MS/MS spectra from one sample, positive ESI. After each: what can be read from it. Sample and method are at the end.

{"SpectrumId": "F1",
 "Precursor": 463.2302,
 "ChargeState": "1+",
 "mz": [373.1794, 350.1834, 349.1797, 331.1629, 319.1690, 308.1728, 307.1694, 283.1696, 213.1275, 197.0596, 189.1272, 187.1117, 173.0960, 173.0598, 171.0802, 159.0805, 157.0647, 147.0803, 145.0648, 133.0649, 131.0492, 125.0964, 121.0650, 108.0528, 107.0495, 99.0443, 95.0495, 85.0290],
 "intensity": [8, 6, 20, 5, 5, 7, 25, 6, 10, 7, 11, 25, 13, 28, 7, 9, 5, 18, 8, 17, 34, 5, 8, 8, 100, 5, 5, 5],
 "annotation": ["C25H25O3+ (H10O5 lost)", "", "C23H25O3+", "", "C22H23O2+", "", "", "C19H23O2+", "C15H17O+", "C13H9O2+", "C13H17O+", "C13H15O+", "C12H13O+", "C11H9O2+", "C12H11O+", "C11H11O+", "C11H9O+", "C10H11O+", "C10H9O+", "C9H9O+", "C9H7O+", "", "C8H9O+", "", "C7H7O+", "", "", "C4H5O2+"]}
Assignment: Level 3: C25H34O8 | [M+H]+ | 2-[1,7-bis(4-hydroxyphenyl)heptan-3-yloxy]-6-(hydroxymethyl)oxane-3,4,5-triol or isomer | OCC1OC(OC(CCCCc2ccc(O)cc2)CCc2ccc(O)cc2)C(O)C(O)C1O. RT 3.3 min.

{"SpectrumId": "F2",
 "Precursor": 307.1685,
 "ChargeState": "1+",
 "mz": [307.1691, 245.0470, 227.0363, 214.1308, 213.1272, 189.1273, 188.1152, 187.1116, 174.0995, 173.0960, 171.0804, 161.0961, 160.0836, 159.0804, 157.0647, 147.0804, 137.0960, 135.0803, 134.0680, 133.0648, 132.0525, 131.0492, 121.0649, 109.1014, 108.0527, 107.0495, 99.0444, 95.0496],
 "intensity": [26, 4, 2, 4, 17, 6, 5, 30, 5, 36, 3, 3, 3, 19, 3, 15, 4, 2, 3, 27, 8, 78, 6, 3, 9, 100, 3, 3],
 "annotation": ["C21H23O2+ precursor", "", "", "", "C15H17O+ (C6H6O lost)", "C13H17O+", "", "C13H15O+", "", "C12H13O+", "", "", "", "C11H11O+", "", "C10H11O+", "C9H13O+", "", "", "C9H9O+", "", "C9H7O+", "C8H9O+", "", "", "C7H7O+", "", ""]}
Assignment: The ion is C21H23O2+. RT 3.3 min.

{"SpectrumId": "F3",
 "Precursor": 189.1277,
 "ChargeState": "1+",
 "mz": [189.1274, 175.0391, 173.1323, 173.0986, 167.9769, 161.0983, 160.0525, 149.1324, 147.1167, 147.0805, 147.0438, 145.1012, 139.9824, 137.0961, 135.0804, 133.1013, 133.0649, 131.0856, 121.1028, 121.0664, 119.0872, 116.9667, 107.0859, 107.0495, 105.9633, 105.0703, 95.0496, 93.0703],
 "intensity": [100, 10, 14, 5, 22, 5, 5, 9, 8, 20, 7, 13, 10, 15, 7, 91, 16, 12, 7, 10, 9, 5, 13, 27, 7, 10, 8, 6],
 "annotation": ["C13H17O+ precursor", "", "", "", "", "", "", "", "C11H15+ (C2H2O lost)", "C10H11O+ (C3H6 lost)", "", "C11H13+ (C2H4O lost)", "", "C9H13O+ (C4H4 lost)", "C9H11O+ (C4H6 lost)", "C10H13+ (C3H4O lost)", "C9H9O+ (C4H8 lost)", "C10H11+ (C3H6O lost)", "", "", "", "", "C8H11+ (C5H6O lost)", "C7H7O+ (C6H10 lost)", "", "C8H9+ (C5H8O lost)", "C6H7O+ (C7H10 lost)", "C7H9+ (C6H8O lost)"]}
Assignment: The ion is C13H17O+. RT 3.3 min.

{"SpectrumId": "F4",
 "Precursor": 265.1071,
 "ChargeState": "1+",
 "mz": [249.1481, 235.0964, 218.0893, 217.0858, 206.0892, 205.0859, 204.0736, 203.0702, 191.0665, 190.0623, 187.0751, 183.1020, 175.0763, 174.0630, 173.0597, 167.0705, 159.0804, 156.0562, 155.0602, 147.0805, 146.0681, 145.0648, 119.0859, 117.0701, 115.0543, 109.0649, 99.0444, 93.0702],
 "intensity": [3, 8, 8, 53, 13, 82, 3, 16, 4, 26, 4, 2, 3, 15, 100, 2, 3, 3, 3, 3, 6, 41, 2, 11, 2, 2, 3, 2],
 "annotation": ["", "C13H15O4+ (CH2O lost)", "", "C13H13O3+ (CH4O2 lost)", "", "C12H13O3+ (C2H4O2 lost)", "", "C12H11O3+ (C2H6O2 lost)", "", "C11H10O3+•", "C12H11O2+ (C2H6O3 lost)", "", "", "", "C11H9O2+ (C3H8O3 lost)", "", "", "", "", "", "", "C10H9O+", "", "C9H9+", "", "", "", ""]}
Assignment: The ion is C14H17O5+. RT 3.3 min.

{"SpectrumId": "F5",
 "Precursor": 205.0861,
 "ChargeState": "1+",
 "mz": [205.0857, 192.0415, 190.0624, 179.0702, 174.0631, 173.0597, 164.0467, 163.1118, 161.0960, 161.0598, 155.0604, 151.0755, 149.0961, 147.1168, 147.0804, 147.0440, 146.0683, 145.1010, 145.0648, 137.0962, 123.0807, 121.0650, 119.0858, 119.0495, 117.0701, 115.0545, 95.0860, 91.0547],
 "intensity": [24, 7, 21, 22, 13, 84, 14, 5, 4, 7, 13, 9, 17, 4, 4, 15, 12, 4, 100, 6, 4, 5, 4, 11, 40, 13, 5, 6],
 "annotation": ["C12H13O3+ precursor", "", "C11H10O3+•", "C10H11O3+ (C2H2 lost)", "", "C11H9O2+ (CH4O lost)", "C9H8O3+•", "", "C11H13O+ (CO2 lost)", "C10H9O2+ (C2H4O lost)", "", "C9H11O2+ (C3H2O lost)", "C10H13O+ (C2O2 lost)", "", "C10H11O+ (C2H2O2 lost)", "C9H7O2+ (C3H6O lost)", "", "", "C10H9O+ (C2H4O2 lost)", "", "C8H11O+ (C4H2O2 lost)", "C8H9O+ (C4H4O2 lost)", "C9H11+ (C3H2O3 lost)", "C8H7O+ (C4H6O2 lost)", "C9H9+ (C3H4O3 lost)", "C9H7+ (C3H6O3 lost)", "", "C7H7+"]}
Assignment: The ion is C12H13O3+. Co-elutes with F4, which gives this ion as a fragment: possibly formed in the source. RT 3.3 min.

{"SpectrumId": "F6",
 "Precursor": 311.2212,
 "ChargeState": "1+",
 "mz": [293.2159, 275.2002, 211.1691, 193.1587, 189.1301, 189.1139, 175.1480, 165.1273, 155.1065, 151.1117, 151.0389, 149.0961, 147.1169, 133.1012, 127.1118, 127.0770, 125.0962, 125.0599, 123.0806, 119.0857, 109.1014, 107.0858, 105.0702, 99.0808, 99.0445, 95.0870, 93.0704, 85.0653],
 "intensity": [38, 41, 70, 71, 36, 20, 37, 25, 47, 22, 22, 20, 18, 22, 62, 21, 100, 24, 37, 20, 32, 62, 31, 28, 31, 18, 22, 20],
 "annotation": ["", "C18H27O2+ (2 H2O lost)", "C13H23O2+", "C13H21O+", "", "", "C13H19+", "C11H17O+", "C9H15O2+", "C10H15O+", "C8H7O3+", "C10H13O+", "C11H15+", "C10H13+", "C8H15O+", "", "C8H13O+", "C7H9O2+", "C8H11O+", "C9H11+", "C8H13+", "C8H11+", "C8H9+", "C6H11O+", "C5H7O2+", "", "C7H9+", "C5H9O+"]}
Assignment: The ion is C18H31O4+. RT 3.4 min.

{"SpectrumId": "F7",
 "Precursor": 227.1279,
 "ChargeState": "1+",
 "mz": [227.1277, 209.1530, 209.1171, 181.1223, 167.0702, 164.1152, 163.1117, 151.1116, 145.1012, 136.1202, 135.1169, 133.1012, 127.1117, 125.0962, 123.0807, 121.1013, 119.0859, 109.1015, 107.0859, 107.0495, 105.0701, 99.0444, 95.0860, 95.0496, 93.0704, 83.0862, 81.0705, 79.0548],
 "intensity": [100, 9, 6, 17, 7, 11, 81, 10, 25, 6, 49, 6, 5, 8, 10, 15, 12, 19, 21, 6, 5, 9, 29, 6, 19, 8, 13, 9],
 "annotation": ["C12H19O4+ precursor", "", "C12H17O3+ (H2O lost)", "C11H17O2+ (CH2O2 lost)", "C9H11O3+ (C3H8O lost)", "", "C11H15O+ (CH2O2 + H2O lost)", "C10H15O+ (C2H4O3 lost)", "C11H13+ (CH6O4 lost)", "", "C10H15+ (C2H4O4 lost)", "C10H13+ (C2H6O4 lost)", "C8H15O+", "C8H13O+", "C8H11O+", "C9H13+", "C9H11+", "C8H13+", "C8H11+", "C7H7O+", "C8H9+", "C5H7O2+", "C7H11+", "C6H7O+", "C7H9+", "C6H11+", "C6H9+", "C6H7+"]}
Assignment: The ion is C12H19O4+. RT 3.4 min.

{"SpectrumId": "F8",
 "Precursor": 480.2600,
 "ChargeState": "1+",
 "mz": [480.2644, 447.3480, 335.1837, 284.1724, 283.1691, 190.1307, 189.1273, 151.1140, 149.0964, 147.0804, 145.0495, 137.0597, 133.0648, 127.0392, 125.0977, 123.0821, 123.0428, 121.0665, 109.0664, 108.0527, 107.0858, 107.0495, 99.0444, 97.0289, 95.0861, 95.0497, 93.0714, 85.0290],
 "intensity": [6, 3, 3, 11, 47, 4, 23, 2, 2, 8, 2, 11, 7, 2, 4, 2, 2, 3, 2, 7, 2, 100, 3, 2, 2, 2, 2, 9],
 "annotation": ["C25H38NO8+ precursor", "", "", "", "C19H23O2+", "", "C13H17O+", "", "", "C10H11O+", "C6H9O4+", "", "C9H9O+", "C6H7O3+", "", "", "", "", "", "", "", "C7H7O+", "", "C5H5O2+", "", "", "", "C4H5O2+"]}
Assignment: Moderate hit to 2-[1,7-bis(4-hydroxyphenyl)heptan-3-yloxy]-6-(hydroxymethyl)oxane-3,4,5-triol, OCC1OC(OC(CCCCc2ccc(O)cc2)CCc2ccc(O)cc2)C(O)C(O)C1O; C25H34O8 as [M+NH4]+. The formula is firmer than the structure. RT 3.4 min.

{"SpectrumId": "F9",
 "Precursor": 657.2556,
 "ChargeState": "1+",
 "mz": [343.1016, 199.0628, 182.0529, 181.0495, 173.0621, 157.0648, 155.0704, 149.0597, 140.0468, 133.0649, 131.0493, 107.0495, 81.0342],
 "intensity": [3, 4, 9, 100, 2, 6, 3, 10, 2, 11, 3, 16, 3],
 "annotation": ["", "", "", "C9H9O4+", "", "C11H9O+", "", "C9H9O2+", "", "C9H9O+", "C9H7O+", "C7H7O+", "C5H5O+"]}
Assignment: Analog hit: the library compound | O=C(CCc1ccc(O)cc1)CC(CCc1ccc(O)cc1)OC1OC(COC(=O)C=Cc2ccc(O)cc2)C(O)C(O)C1O | [M+H]+ | delta +34.0055 | +H2O2. Formula C34H40O13, [M+H]+. Likely change: two hydroxyls across a double bond. Treat the relationship as a lead only. RT 3.4 min.

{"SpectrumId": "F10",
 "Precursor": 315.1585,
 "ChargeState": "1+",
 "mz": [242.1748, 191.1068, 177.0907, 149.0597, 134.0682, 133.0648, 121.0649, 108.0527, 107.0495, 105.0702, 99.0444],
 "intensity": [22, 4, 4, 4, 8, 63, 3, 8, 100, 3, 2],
 "annotation": ["", "", "", "", "", "C9H9O+", "C8H9O+", "", "C7H7O+", "C8H9+", ""]}
Assignment: C19H22O4, [M+H]+: Platyphyllonol or an isomer (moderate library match). O=C(CCc1ccc(O)cc1)CC(O)CCc1ccc(O)cc1. RT 3.4 min.

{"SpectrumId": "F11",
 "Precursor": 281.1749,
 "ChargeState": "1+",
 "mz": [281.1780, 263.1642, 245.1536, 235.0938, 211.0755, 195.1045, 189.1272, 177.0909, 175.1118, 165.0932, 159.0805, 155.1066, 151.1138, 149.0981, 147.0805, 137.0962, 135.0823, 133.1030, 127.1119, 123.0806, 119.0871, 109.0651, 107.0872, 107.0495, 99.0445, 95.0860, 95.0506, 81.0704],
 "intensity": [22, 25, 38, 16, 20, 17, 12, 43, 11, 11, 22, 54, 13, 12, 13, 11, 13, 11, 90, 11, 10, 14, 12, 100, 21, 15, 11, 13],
 "annotation": ["C16H25O4+ precursor", "C16H23O3+ (H2O lost)", "C16H21O2+ (2 H2O lost)", "", "", "", "C13H17O+ (C3H8O3 lost)", "C11H13O2+", "C12H15O+", "", "", "C9H15O2+", "", "", "C10H11O+", "C9H13O+", "", "", "C8H15O+", "C8H11O+", "", "C7H9O+", "", "C7H7O+", "C5H7O2+", "C7H11+", "", "C6H9+"]}
Assignment: Ion C16H25O4+, likely [M+H]+ of C16H24O4; structure open. RT 3.4 min.

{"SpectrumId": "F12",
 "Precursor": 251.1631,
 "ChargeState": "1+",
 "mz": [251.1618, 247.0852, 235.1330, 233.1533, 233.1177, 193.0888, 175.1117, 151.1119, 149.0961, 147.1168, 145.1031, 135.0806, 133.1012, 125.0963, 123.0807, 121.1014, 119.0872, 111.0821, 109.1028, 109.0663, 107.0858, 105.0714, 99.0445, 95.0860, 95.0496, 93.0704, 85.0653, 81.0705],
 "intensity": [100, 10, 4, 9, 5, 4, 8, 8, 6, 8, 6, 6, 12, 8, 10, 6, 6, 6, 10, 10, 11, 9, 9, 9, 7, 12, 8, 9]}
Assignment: Unknown. RT 3.5 min.

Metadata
Listed for the study as a whole: Homo sapiens, environmental samples
Mass spectrometer: Orbitrap (Q-Exactive)
Study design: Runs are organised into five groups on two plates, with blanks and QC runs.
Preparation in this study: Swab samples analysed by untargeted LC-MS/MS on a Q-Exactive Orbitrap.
Material: swab
